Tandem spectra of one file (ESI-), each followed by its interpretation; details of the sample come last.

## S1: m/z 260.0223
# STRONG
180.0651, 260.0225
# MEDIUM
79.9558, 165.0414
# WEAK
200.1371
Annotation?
C9H10NO6S-; most likely C9H11NO6S as [M-H]-. No structure assigned. RT = 1.9 min Energy setting: 30.
Peak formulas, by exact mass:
  165.0414 C8H7NO3-•
  180.0651 C9H10NO3- loss of SO3
  260.0225 C9H10NO6S- (precursor)
Ranked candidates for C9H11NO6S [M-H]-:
  (4-acetamido-2-methoxyphenyl) hydrogen sulfate, COc1cc(NC(C)=O)ccc1OS(=O)(=O)O (0.33)
  none of these (0.67)

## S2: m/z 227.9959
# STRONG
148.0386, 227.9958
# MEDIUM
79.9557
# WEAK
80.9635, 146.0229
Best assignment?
C8H6NO5S-; most likely C8H7NO5S as [M-H]-. No structure assigned. RT = 2.0 min Energy setting: 30.
Peak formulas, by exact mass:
  80.9635 HO3S-
  148.0386 C8H6NO2- loss of SO3
  227.9958 C8H6NO5S- (precursor)
Ranked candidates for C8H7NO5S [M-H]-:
  (2-oxo-1,3-dihydroindol-5-yl) hydrogen sulfate, O=C1Cc2cc(OS(=O)(=O)O)ccc2N1 (0.24)
  (5-hydroxy-1H-indol-6-yl) hydrogen sulfate, O=S(=O)(O)Oc1cc2[nH]ccc2cc1O (0.06)
  5,6-dihydroxyindole-1-sulfonic acid, O=S(=O)(O)n1ccc2cc(O)c(O)cc21 (0.05)
  none of these (0.65)

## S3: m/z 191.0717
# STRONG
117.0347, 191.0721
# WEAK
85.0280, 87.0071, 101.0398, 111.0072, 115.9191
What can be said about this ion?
Not annotated. RT = 2.9 min Energy setting: 30.

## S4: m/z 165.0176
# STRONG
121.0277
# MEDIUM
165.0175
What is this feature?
C8H5O4-; most likely C8H6O4 as [M-H]-. No structure assigned. RT = 1.8 min Energy setting: 30.
Peak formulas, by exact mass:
  121.0277 C7H5O2- loss of CO2
  165.0175 C8H5O4- (precursor)

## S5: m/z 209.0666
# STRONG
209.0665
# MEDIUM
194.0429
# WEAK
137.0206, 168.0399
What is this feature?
The ion is C8H9N4O3-. RT = 2.0 min Energy setting: 30.
Peak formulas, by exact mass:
  194.0429 C7H6N4O3-•
  209.0665 C8H9N4O3- (precursor)

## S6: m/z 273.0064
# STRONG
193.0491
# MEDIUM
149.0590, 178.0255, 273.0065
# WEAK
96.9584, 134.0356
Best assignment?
C10H9O7S-; most likely C10H10O7S as [M-H]-. No structure assigned. RT = 1.9 min Energy setting: 30.
Peak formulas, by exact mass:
  96.9584 HO4S-
  149.0590 C9H9O2-
  178.0255 C9H6O4-•
  193.0491 C10H9O4- loss of SO3
  273.0065 C10H9O7S- (precursor)
Ranked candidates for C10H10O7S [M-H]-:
  ferulic acid 4-sulfate, COc1cc(C=CC(=O)O)ccc1OS(=O)(=O)O (0.48)
  Isoferulic acid 3-sulfate, COc1ccc(C=CC(=O)O)cc1OS(=O)(=O)O (0.09)
  none of these (0.43)

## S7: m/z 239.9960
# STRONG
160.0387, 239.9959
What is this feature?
C9H6NO5S-; most likely C9H7NO5S as [M-H]-. No structure assigned. RT = 2.8 min Energy setting: 30.
Peak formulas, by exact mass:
  160.0387 C9H6NO2- loss of SO3
  239.9959 C9H6NO5S- (precursor)
Ranked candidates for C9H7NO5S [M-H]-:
  (8-hydroxyquinolin-5-yl) hydrogen sulfate, O=S(=O)(O)Oc1ccc(O)c2ncccc12 (0.15)
  2,8-Quinolinediol 2-sulfate, O=S(=O)(O)Oc1ccc2cccc(O)c2n1 (0.05)
  none of these (0.80)

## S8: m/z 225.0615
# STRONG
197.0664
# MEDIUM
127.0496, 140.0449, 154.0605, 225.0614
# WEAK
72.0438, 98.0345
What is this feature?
The ion is C8H9N4O4-. Class: Organonitrogen compounds. RT = 2.3 min Energy setting: 30.
Peak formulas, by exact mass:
  72.0438 C3H6NO-
  127.0496 C5H7N2O2- loss of C3H2N2O2
  140.0449 C5H6N3O2- loss of C3H3NO2
  154.0605 C6H8N3O2- loss of C2HNO2
  197.0664 C7H9N4O3- loss of CO
  225.0614 C8H9N4O4- (precursor)

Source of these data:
Sample origin: Homo sapiens
Mass spectrometer: Thermo Q Exactive Plus Orbitrap
Study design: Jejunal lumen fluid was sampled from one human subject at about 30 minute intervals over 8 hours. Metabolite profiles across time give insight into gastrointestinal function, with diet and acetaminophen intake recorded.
Material: jejunum lumen supernatant
Time: time point 18
Method: HILIC, negative mode
Run details: factor: Time point 18
Study: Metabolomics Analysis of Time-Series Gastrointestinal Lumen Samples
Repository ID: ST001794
